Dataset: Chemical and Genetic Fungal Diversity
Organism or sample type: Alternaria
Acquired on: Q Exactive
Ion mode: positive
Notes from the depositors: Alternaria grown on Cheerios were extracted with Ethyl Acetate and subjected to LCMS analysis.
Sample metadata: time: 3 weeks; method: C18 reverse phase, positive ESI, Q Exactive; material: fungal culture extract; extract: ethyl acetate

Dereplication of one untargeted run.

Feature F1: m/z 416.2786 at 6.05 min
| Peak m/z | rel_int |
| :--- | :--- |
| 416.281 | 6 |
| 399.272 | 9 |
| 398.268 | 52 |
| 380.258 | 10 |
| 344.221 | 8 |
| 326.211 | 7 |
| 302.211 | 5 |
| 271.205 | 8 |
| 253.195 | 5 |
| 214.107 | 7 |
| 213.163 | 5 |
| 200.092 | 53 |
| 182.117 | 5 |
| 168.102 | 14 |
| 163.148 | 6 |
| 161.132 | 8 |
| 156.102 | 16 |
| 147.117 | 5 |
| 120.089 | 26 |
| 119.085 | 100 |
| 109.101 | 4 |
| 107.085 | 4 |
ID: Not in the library, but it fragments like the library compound (CCC(C)c1c(O)c(C(=O)C2C3C(C)CC(C)CC3C=CC2C2(C)OC2C)c(O)n1C) offset by -14.0157 = -CH2. Likely C25H37NO4, observed as [M+H]+. The scaffold is a hypothesis.
Fragment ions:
  416.281: C25H38NO4+ precursor
  398.268: C25H36NO3+ (loss of H2O)
  380.258: C25H34NO2+ (loss of 2 H2O)
  344.221: C21H30NO3+ (loss of C4H8O)
  326.211: C21H28NO2+ (loss of C4H10O2)
  302.211: C19H28NO2+
  214.107: C10H16NO4+
  213.163: C16H21+
  200.092: C9H14NO4+
  182.117: C10H16NO2+
  168.102: C9H14NO2+
  163.148: C12H19+
  161.132: C12H17+
  156.102: C8H14NO2+
  147.117: C11H15+
  119.085: C9H11+
  109.101: C8H13+
  107.085: C8H11+

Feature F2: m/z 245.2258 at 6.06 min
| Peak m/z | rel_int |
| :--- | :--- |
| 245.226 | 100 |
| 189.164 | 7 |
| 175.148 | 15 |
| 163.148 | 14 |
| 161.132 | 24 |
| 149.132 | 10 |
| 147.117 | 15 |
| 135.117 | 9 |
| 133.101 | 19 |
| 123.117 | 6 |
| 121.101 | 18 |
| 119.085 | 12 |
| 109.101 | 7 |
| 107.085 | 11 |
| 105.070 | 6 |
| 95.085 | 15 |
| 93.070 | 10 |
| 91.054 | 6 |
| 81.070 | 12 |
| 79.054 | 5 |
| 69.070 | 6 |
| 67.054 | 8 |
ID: Composition C18H29+; not identified further.
Fragment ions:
  245.226: C18H29+ precursor
  189.164: C14H21+ (loss of C4H8)
  175.148: C13H19+ (loss of C5H10)
  163.148: C12H19+ (loss of C6H10)
  161.132: C12H17+ (loss of C6H12)
  149.132: C11H17+ (loss of C7H12)
  147.117: C11H15+ (loss of C7H14)
  135.117: C10H15+
  133.101: C10H13+
  123.117: C9H15+
  119.085: C9H11+
  109.101: C8H13+
  107.085: C8H11+
  105.070: C8H9+
  95.085: C7H11+
  93.070: C7H9+
  91.054: C7H7+
  81.070: C6H9+
  79.054: C6H7+
  69.070: C5H9+
  67.054: C5H7+

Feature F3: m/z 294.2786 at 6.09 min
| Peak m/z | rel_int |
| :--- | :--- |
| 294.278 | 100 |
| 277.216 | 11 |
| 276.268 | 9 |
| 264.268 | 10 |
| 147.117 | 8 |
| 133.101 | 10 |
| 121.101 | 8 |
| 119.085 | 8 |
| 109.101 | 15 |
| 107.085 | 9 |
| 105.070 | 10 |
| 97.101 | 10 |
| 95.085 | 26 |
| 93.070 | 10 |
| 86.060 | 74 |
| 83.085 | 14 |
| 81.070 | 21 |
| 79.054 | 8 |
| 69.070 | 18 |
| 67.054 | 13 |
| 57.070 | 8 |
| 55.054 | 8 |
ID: Composition C19H36NO+; not identified further.
Fragment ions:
  294.278: C19H36NO+ precursor
  276.268: C19H34N+ (loss of H2O)
  264.268: C18H34N+ (loss of CH2O)
  147.117: C11H15+
  133.101: C10H13+
  119.085: C9H11+
  109.101: C8H13+
  107.085: C8H11+
  105.070: C8H9+
  97.101: C7H13+
  95.085: C7H11+
  93.070: C7H9+
  86.060: C4H8NO+
  83.085: C6H11+
  81.070: C6H9+
  79.054: C6H7+
  69.070: C5H9+
  67.054: C5H7+
  57.070: C4H9+
  55.054: C4H7+

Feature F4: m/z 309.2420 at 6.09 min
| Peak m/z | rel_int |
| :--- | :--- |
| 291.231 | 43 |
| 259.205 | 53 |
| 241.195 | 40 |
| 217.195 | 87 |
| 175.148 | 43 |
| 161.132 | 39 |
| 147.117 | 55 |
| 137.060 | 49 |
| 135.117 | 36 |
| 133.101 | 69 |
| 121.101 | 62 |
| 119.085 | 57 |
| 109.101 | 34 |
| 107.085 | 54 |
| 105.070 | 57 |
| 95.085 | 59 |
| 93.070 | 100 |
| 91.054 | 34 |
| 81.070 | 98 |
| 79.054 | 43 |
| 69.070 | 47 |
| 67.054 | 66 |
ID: Composition C19H33O3+; not identified further.
Fragment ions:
  291.231: C19H31O2+ (loss of H2O)
  259.205: C18H27O+ (loss of CH6O2)
  241.195: C18H25+ (loss of CH8O3)
  217.195: C16H25+ (loss of C3H8O3)
  175.148: C13H19+
  161.132: C12H17+
  147.117: C11H15+
  137.060: C8H9O2+
  135.117: C10H15+
  133.101: C10H13+
  119.085: C9H11+
  109.101: C8H13+
  107.085: C8H11+
  105.070: C8H9+
  95.085: C7H11+
  93.070: C7H9+
  91.054: C7H7+
  81.070: C6H9+
  79.054: C6H7+
  69.070: C5H9+
  67.054: C5H7+

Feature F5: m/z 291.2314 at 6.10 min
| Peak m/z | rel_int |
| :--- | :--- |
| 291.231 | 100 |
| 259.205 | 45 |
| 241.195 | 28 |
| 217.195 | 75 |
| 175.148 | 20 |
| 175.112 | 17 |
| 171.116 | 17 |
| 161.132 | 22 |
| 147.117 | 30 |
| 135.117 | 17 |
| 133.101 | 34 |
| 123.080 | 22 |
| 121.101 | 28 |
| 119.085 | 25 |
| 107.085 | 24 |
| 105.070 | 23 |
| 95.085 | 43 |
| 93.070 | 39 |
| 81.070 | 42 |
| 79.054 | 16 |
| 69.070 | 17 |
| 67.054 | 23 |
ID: Composition C19H31O2+; not identified further.
Fragment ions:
  291.231: C19H31O2+ precursor
  259.205: C18H27O+ (loss of CH4O)
  241.195: C18H25+ (loss of CH6O2)
  217.195: C16H25+ (loss of C3H6O2)
  175.148: C13H19+
  175.112: C12H15O+
  161.132: C12H17+
  147.117: C11H15+
  135.117: C10H15+
  133.101: C10H13+
  123.080: C8H11O+
  119.085: C9H11+
  107.085: C8H11+
  105.070: C8H9+
  95.085: C7H11+
  93.070: C7H9+
  81.070: C6H9+
  79.054: C6H7+
  69.070: C5H9+
  67.054: C5H7+

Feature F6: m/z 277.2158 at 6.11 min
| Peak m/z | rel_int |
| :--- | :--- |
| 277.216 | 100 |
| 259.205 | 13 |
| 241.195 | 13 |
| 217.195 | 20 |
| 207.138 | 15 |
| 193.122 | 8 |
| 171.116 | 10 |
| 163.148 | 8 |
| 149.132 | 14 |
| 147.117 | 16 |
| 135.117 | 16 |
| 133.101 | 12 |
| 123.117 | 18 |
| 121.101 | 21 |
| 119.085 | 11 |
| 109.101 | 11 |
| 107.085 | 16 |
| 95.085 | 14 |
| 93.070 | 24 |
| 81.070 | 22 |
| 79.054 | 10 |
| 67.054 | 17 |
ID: Composition C18H29O2+; not identified further. Class: Fatty Acyls.
Fragment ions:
  277.216: C18H29O2+ precursor
  259.205: C18H27O+ (loss of H2O)
  241.195: C18H25+ (loss of 2 H2O)
  217.195: C16H25+ (loss of C2H4O2)
  207.138: C13H19O2+ (loss of C5H10)
  193.122: C12H17O2+ (loss of C6H12)
  163.148: C12H19+
  149.132: C11H17+
  147.117: C11H15+
  135.117: C10H15+
  133.101: C10H13+
  123.117: C9H15+
  119.085: C9H11+
  109.101: C8H13+
  107.085: C8H11+
  95.085: C7H11+
  93.070: C7H9+
  81.070: C6H9+
  79.054: C6H7+
  67.054: C5H7+

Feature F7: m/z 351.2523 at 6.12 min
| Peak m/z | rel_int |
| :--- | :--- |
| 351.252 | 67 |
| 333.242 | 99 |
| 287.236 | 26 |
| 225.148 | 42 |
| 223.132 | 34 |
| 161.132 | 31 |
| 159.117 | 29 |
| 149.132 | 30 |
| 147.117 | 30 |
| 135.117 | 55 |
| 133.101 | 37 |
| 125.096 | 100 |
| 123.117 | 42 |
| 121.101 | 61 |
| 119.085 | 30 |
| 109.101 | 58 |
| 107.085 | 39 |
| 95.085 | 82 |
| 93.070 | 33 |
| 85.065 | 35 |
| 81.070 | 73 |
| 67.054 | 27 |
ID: Likely formula C21H34O4 ([M+H]+, ion C21H35O4+).
Possible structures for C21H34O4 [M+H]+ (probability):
  CC12CCCC1C1CCC(CCC(=O)O)C(C)(CCC(=O)O)C1CC2, p=0.06
  CC(CCC1CC(C)(O)C(=O)O1)C1CCC2(C)C(=CO)CCCC12C, p=0.04
  other, p=0.90
Fragment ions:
  351.252: C21H35O4+ precursor
  333.242: C21H33O3+ (loss of H2O)
  287.236: C20H31O+ (loss of CH2O2 + H2O)
  225.148: C13H21O3+
  223.132: C13H19O3+
  161.132: C12H17+
  159.117: C12H15+
  149.132: C11H17+
  147.117: C11H15+
  135.117: C10H15+
  133.101: C10H13+
  125.096: C8H13O+
  123.117: C9H15+
  119.085: C9H11+
  109.101: C8H13+
  107.085: C8H11+
  95.085: C7H11+
  93.070: C7H9+
  85.065: C5H9O+
  81.070: C6H9+
  67.054: C5H7+

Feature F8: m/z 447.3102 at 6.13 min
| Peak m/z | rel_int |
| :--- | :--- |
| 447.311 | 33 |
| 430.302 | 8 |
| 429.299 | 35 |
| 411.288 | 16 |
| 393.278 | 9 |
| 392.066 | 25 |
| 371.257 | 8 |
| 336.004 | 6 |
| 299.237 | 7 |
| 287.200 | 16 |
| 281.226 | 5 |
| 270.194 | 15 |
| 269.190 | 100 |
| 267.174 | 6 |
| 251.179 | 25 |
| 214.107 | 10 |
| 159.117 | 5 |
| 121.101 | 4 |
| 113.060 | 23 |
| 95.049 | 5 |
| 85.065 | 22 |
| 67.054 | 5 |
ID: Composition C27H43O5+; not identified further. Class: Steroids and steroid derivatives.
Fragment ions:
  447.311: C27H43O5+ precursor
  429.299: C27H41O4+ (loss of H2O)
  411.288: C27H39O3+ (loss of 2 H2O)
  393.278: C27H37O2+ (loss of 3 H2O)
  371.257: C24H35O3+ (loss of C3H8O2)
  299.237: C21H31O+
  287.200: C19H27O2+
  281.226: C21H29+
  269.190: C19H25O+
  159.117: C12H15+
  113.060: C6H9O2+
  95.049: C6H7O+
  85.065: C5H9O+
  67.054: C5H7+

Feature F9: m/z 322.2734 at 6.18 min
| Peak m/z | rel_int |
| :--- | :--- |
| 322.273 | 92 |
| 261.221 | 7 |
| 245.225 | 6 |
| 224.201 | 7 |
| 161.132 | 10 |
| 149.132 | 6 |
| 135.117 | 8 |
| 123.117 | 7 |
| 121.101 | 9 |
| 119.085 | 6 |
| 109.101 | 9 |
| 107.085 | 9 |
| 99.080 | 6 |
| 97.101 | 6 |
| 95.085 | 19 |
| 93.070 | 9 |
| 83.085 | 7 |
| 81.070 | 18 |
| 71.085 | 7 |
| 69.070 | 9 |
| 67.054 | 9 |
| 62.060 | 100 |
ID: Composition C20H36NO2+; not identified further.
Fragment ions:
  322.273: C20H36NO2+ precursor
  261.221: C18H29O+ (loss of C2H7NO)
  245.225: C18H29+ (loss of C2H7NO2)
  224.201: C14H26NO+ (loss of C6H10O)
  161.132: C12H17+
  149.132: C11H17+
  135.117: C10H15+
  123.117: C9H15+
  119.085: C9H11+
  109.101: C8H13+
  107.085: C8H11+
  99.080: C6H11O+
  97.101: C7H13+
  95.085: C7H11+
  93.070: C7H9+
  83.085: C6H11+
  81.070: C6H9+
  71.085: C5H11+
  69.070: C5H9+
  67.054: C5H7+
  62.060: C2H8NO+

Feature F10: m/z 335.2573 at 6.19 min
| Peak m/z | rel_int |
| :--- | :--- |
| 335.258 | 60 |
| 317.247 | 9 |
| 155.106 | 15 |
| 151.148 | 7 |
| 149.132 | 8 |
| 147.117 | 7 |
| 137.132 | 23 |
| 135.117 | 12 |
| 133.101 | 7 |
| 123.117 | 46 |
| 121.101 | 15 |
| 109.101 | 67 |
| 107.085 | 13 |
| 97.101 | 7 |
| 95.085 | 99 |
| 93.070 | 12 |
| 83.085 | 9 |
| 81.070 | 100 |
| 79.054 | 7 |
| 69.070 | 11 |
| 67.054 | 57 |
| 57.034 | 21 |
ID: Composition C21H35O3+; not identified further.
Fragment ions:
  335.258: C21H35O3+ precursor
  317.247: C21H33O2+ (loss of H2O)
  155.106: C9H15O2+
  151.148: C11H19+
  149.132: C11H17+
  147.117: C11H15+
  137.132: C10H17+
  135.117: C10H15+
  133.101: C10H13+
  123.117: C9H15+
  109.101: C8H13+
  107.085: C8H11+
  97.101: C7H13+
  95.085: C7H11+
  93.070: C7H9+
  83.085: C6H11+
  81.070: C6H9+
  79.054: C6H7+
  69.070: C5H9+
  67.054: C5H7+
  57.034: C3H5O+

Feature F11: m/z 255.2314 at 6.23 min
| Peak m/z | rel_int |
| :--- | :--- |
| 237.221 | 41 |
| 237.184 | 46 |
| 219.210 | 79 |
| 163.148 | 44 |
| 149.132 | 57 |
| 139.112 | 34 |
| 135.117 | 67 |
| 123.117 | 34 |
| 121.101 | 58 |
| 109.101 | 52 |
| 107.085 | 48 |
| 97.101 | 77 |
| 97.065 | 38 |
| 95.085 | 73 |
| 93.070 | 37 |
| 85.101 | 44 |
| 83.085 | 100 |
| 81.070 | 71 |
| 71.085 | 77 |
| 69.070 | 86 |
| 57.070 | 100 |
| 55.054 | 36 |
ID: Composition C16H31O2+; not identified further. Class: Fatty Acyls.
Fragment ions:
  237.221: C16H29O+ (loss of H2O)
  219.210: C16H27+ (loss of 2 H2O)
  139.112: C9H15O+
  135.117: C10H15+
  123.117: C9H15+
  109.101: C8H13+
  107.085: C8H11+
  97.101: C7H13+
  97.065: C6H9O+
  95.085: C7H11+
  93.070: C7H9+
  85.101: C6H13+
  83.085: C6H11+
  81.070: C6H9+
  71.085: C5H11+
  69.070: C5H9+
  57.070: C4H9+
  55.054: C4H7+

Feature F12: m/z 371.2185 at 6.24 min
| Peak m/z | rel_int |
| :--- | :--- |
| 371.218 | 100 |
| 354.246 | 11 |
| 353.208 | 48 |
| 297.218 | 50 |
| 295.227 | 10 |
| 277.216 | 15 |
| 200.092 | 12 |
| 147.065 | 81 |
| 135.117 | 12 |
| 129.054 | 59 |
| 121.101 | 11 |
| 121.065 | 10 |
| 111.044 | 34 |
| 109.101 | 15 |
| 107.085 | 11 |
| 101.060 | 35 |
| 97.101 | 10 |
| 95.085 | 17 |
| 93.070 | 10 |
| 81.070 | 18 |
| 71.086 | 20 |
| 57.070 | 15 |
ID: Likely formula C21H32O4 ([M+Na]+, ion C21H32NaO4+).
Fragment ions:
  371.218: C21H32NaO4+ precursor
  353.208: C21H30NaO3+ (loss of H2O)
  297.218: C19H30NaO+ (loss of C2H2O3)
  295.227: C18H31O3+ (loss of C3HNaO)
  277.216: C18H29O2+ (loss of C3H3NaO2)
  147.065: C6H11O4+
  135.117: C10H15+
  129.054: C6H9O3+
  121.065: C8H9O+
  111.044: C6H7O2+
  109.101: C8H13+
  107.085: C8H11+
  101.060: C5H9O2+
  97.101: C7H13+
  95.085: C7H11+
  93.070: C7H9+
  81.070: C6H9+
  71.086: C5H11+
  57.070: C4H9+

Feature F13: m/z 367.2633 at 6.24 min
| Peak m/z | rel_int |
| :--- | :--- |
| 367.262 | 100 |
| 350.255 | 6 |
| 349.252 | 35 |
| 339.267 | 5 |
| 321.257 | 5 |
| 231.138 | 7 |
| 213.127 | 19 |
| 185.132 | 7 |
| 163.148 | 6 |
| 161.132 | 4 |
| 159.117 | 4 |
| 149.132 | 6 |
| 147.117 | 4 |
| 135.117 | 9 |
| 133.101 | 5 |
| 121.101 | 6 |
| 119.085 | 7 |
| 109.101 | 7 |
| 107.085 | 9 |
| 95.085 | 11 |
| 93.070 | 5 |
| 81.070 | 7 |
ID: Composition C25H35O2+; not identified further. Class: Prenol lipids.
Fragment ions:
  367.262: C25H35O2+ precursor
  349.252: C25H33O+ (loss of H2O)
  339.267: C24H35O+ (loss of CO)
  321.257: C24H33+ (loss of CH2O2)
  231.138: C15H19O2+
  213.127: C15H17O+
  185.132: C14H17+
  163.148: C12H19+
  161.132: C12H17+
  159.117: C12H15+
  149.132: C11H17+
  147.117: C11H15+
  135.117: C10H15+
  133.101: C10H13+
  119.085: C9H11+
  109.101: C8H13+
  107.085: C8H11+
  95.085: C7H11+
  93.070: C7H9+
  81.070: C6H9+

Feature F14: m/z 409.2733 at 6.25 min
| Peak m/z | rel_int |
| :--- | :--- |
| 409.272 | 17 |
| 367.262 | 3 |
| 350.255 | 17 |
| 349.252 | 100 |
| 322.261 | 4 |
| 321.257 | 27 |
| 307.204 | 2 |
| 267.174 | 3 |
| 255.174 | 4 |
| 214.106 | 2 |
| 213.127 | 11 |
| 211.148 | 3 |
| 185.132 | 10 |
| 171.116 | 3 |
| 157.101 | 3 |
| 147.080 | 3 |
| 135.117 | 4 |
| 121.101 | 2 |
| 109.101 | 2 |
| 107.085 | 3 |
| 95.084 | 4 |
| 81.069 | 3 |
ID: Composition C27H37O3+; not identified further.
Fragment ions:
  409.272: C27H37O3+ precursor
  349.252: C25H33O+ (loss of C2H4O2)
  321.257: C24H33+ (loss of C3H4O3)
  213.127: C15H17O+
  185.132: C14H17+
  135.117: C10H15+

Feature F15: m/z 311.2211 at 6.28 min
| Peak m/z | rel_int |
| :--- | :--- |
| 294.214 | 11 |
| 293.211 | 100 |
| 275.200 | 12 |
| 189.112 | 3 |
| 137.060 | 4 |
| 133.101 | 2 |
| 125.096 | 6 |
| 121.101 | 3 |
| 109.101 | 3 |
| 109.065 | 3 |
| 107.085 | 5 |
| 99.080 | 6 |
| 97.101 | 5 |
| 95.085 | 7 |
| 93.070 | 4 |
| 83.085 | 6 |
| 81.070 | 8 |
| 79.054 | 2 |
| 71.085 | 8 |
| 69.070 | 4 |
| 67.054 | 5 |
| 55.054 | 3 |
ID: Likely formula C18H30O4 ([M+H]+, ion C18H31O4+).
Fragment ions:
  293.211: C18H29O3+ (loss of H2O)
  275.200: C18H27O2+ (loss of 2 H2O)
  125.096: C8H13O+
  107.085: C8H11+
  99.080: C6H11O+
  97.101: C7H13+
  95.085: C7H11+
  83.085: C6H11+
  81.070: C6H9+
  71.085: C5H11+
  69.070: C5H9+
  67.054: C5H7+

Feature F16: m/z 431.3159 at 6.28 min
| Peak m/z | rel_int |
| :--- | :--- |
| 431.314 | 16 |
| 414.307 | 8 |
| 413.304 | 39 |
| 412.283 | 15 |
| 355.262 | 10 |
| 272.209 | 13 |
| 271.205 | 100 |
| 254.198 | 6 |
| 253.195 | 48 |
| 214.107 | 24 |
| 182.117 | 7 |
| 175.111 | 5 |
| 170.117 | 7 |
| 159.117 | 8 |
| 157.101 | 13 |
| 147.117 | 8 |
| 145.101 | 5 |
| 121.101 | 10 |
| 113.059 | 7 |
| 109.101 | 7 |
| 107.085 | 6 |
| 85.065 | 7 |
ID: Likely formula C27H42O4 ([M+H]+, ion C27H43O4+). Class: Steroids and steroid derivatives.
Fragment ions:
  431.314: C27H43O4+ precursor
  413.304: C27H41O3+ (loss of H2O)
  355.262: C24H35O2+ (loss of C3H8O2)
  271.205: C19H27O+
  253.195: C19H25+
  175.111: C12H15O+
  159.117: C12H15+
  157.101: C12H13+
  147.117: C11H15+
  145.101: C11H13+
  113.059: C6H9O2+
  109.101: C8H13+
  107.085: C8H11+
  85.065: C5H9O+

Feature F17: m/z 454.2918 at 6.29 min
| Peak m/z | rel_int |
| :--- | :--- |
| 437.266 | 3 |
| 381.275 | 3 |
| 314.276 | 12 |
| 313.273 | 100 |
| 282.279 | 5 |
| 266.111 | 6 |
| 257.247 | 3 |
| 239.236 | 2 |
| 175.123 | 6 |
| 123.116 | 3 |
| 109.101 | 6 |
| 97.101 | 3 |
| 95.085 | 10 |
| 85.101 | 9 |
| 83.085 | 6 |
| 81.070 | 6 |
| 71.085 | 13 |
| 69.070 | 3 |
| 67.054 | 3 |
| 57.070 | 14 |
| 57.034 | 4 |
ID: LPE 16:0, C21H44NO7P, [M+H]+; lysophosphatidylethanolamine by its class-specific fragments.
Fragment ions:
  313.273: C19H37O3+
  282.279: C18H36NO+
  109.101: C8H13+
  95.085: C7H11+
  85.101: C6H13+
  83.085: C6H11+
  81.070: C6H9+
  71.085: C5H11+
  57.070: C4H9+

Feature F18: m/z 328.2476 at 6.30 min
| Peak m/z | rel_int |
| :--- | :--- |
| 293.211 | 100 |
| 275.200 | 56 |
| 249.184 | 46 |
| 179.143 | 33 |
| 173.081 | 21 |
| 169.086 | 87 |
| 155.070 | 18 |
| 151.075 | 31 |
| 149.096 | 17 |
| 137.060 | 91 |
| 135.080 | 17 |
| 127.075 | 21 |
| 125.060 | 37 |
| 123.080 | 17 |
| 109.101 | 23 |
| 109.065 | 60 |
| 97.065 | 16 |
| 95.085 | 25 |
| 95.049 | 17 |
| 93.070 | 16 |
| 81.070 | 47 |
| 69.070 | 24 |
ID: Composition C18H34NO4+; not identified further.
Fragment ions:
  293.211: C18H29O3+ (loss of H2O + NH3)
  275.200: C18H27O2+ (loss of 2 H2O + NH3)
  249.184: C16H25O2+ (loss of C2H9NO2)
  179.143: C12H19O+
  173.081: C8H13O4+
  169.086: C9H13O3+
  155.070: C8H11O3+
  151.075: C9H11O2+
  149.096: C10H13O+
  137.060: C8H9O2+
  135.080: C9H11O+
  127.075: C7H11O2+
  125.060: C7H9O2+
  123.080: C8H11O+
  109.101: C8H13+
  109.065: C7H9O+
  97.065: C6H9O+
  95.085: C7H11+
  95.049: C6H7O+
  93.070: C7H9+
  81.070: C6H9+
  69.070: C5H9+

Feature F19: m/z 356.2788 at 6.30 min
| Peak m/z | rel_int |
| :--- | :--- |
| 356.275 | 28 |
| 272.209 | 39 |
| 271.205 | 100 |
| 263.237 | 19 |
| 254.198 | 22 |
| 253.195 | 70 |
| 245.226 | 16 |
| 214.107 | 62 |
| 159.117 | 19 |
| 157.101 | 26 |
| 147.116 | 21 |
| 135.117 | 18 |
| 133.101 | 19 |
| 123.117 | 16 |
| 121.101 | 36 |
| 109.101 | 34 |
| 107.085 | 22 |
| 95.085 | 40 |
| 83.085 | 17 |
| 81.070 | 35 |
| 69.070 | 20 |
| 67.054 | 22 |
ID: Composition C20H38NO4+; not identified further.
Fragment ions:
  271.205: C19H27O+ (loss of CH11NO3)
  263.237: C18H31O+ (loss of C2H7NO3)
  253.195: C19H25+
  245.226: C18H29+
  214.107: C10H16NO4+
  159.117: C12H15+
  157.101: C12H13+
  147.116: C11H15+
  135.117: C10H15+
  133.101: C10H13+
  123.117: C9H15+
  109.101: C8H13+
  107.085: C8H11+
  95.085: C7H11+
  83.085: C6H11+
  81.070: C6H9+
  69.070: C5H9+
  67.054: C5H7+

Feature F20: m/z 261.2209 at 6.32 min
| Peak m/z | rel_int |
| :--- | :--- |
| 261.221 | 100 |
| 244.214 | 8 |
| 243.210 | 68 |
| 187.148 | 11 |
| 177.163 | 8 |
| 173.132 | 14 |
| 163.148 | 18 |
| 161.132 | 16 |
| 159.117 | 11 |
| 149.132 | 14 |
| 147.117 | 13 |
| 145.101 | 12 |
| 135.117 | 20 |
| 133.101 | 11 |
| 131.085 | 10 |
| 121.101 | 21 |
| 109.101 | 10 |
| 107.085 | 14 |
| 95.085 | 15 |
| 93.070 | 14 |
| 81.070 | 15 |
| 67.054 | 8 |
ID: Composition C18H29O+; not identified further.
Fragment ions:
  261.221: C18H29O+ precursor
  243.210: C18H27+ (loss of H2O)
  187.148: C14H19+ (loss of C4H10O)
  177.163: C13H21+ (loss of C5H8O)
  173.132: C13H17+ (loss of C5H12O)
  163.148: C12H19+ (loss of C6H10O)
  161.132: C12H17+
  159.117: C12H15+
  149.132: C11H17+
  147.117: C11H15+
  145.101: C11H13+
  135.117: C10H15+
  133.101: C10H13+
  131.085: C10H11+
  109.101: C8H13+
  107.085: C8H11+
  95.085: C7H11+
  93.070: C7H9+
  81.070: C6H9+
  67.054: C5H7+

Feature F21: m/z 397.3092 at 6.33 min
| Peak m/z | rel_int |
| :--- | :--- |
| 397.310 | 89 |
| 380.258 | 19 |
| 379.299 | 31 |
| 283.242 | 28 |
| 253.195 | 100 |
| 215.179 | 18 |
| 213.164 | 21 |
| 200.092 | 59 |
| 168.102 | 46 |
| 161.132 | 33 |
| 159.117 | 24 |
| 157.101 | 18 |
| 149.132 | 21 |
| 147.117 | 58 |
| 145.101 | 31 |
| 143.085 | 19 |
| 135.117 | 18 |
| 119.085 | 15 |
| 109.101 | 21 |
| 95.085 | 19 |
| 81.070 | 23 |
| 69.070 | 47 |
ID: Composition C27H41O2+; not identified further.
Possible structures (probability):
  diosgenin, CC1CCC2(OC1)OC1CC3C4CC=C5CC(O)CCC5(C)C4CCC3(C)C1C2C as [M+H-H2O]+, p=0.24
  Spirosta-3,5-diene, CC1CCC2(OC1)OC1CC3C4CC=C5C=CCCC5(C)C4CCC3(C)C1C2C as [M+H]+, p=0.07
  C=C1C2CC3C(CCC4CC(O)CCC43C)C2CC2OC3(CCC(C)CO3)C(C)C12 as [M+H-H2O]+, p=0.04
  Chlorogenin, CC1CCC2(OC1)OC1CC3C4CC(O)C5CC(O)CCC5(C)C4CCC3(C)C1C2C as [M+H-2H2O]+, p=0.04
  other, p=0.61
Fragment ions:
  397.310: C27H41O2+ precursor
  379.299: C27H39O+ (loss of H2O)
  283.242: C21H31+
  253.195: C19H25+
  215.179: C16H23+
  213.164: C16H21+
  161.132: C12H17+
  159.117: C12H15+
  157.101: C12H13+
  149.132: C11H17+
  147.117: C11H15+
  145.101: C11H13+
  143.085: C11H11+
  135.117: C10H15+
  119.085: C9H11+
  109.101: C8H13+
  95.085: C7H11+
  81.070: C6H9+
  69.070: C5H9+

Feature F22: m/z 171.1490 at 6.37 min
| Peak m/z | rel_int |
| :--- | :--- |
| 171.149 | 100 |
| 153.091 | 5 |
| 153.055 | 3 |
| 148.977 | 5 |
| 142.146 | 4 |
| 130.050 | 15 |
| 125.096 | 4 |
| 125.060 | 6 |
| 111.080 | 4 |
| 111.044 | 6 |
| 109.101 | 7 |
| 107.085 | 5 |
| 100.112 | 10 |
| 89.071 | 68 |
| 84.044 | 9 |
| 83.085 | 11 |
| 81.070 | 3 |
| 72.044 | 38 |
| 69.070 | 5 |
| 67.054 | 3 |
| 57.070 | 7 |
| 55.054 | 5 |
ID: Likely formula C9H18N2O ([M+H]+, ion C9H19N2O+).
Possible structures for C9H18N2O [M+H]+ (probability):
  3-Cyclohexyl-1,1-dimethylurea, CN(C)C(=O)NC1CCCCC1, p=0.14
  other, p=0.86
Fragment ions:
  171.149: C9H19N2O+ precursor
  125.096: C8H13O+ (loss of CH6N2)
  111.080: C7H11O+ (loss of C2H8N2)
  109.101: C8H13+ (loss of CH6N2O)
  107.085: C8H11+ (loss of CH8N2O)
  100.112: C6H14N+ (loss of C3H5NO)
  89.071: C3H9N2O+ (loss of C6H10)
  84.044: C4H6NO+ (loss of C5H13N)
  83.085: C6H11+ (loss of C3H8N2O)
  81.070: C6H9+ (loss of C3H10N2O)
  72.044: C3H6NO+ (loss of C6H13N)
  69.070: C5H9+
  67.054: C5H7+
  57.070: C4H9+
  55.054: C4H7+

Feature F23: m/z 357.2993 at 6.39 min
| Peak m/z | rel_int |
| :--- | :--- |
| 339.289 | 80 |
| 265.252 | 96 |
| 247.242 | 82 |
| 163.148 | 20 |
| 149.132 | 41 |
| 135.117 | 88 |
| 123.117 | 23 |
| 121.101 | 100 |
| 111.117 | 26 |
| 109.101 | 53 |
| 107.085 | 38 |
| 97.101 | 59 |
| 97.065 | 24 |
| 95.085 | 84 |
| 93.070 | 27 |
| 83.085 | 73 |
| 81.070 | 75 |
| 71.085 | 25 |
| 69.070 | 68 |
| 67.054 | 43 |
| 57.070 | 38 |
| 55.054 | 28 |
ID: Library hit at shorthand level: MG 18:1 | C21H40O4 | [M+H]+.
Fragment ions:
  339.289: C21H39O3+ (loss of H2O)
  265.252: C18H33O+ (loss of C3H8O3)
  247.242: C18H31+
  163.148: C12H19+
  149.132: C11H17+
  135.117: C10H15+
  123.117: C9H15+
  111.117: C8H15+
  109.101: C8H13+
  107.085: C8H11+
  97.101: C7H13+
  97.065: C6H9O+
  95.085: C7H11+
  93.070: C7H9+
  83.085: C6H11+
  81.070: C6H9+
  71.085: C5H11+
  69.070: C5H9+
  67.054: C5H7+
  57.070: C4H9+
  55.054: C4H7+

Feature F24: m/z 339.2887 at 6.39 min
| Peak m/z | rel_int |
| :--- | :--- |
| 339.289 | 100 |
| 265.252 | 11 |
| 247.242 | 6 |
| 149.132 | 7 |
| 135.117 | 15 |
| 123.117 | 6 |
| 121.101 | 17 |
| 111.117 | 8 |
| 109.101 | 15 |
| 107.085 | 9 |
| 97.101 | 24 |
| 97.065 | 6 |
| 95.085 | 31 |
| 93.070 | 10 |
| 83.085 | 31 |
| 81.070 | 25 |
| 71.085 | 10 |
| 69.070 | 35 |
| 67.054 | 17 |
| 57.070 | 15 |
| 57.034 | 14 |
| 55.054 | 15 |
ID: Composition C21H39O3+; not identified further. Co-elutes with F23, which gives this ion as a fragment: possibly formed in the source.
Fragment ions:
  339.289: C21H39O3+ precursor
  265.252: C18H33O+ (loss of C3H6O2)
  247.242: C18H31+ (loss of C3H8O3)
  149.132: C11H17+
  135.117: C10H15+
  123.117: C9H15+
  111.117: C8H15+
  109.101: C8H13+
  107.085: C8H11+
  97.101: C7H13+
  97.065: C6H9O+
  95.085: C7H11+
  93.070: C7H9+
  83.085: C6H11+
  81.070: C6H9+
  71.085: C5H11+
  69.070: C5H9+
  67.054: C5H7+
  57.070: C4H9+
  57.034: C3H5O+
  55.054: C4H7+

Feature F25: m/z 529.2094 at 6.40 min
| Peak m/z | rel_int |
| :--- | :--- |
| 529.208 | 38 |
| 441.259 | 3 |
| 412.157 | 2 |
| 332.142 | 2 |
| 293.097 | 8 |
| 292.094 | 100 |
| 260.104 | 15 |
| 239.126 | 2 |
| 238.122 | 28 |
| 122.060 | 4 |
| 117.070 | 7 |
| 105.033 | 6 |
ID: Neutral formula C32H30N2O4 ([M+Na]+); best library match Asperphenamate, SMILES O=C(NC(COC(=O)C(Cc1ccccc1)NC(=O)c1ccccc1)Cc1ccccc1)c1ccccc1.
Fragment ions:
  529.208: C32H30N2NaO4+ precursor
  292.094: C16H15NNaO3+
  260.104: C16H15NNaO+
  238.122: C16H16NO+
  122.060: C7H8NO+
  117.070: C9H9+
  105.033: C7H5O+ benzoyl
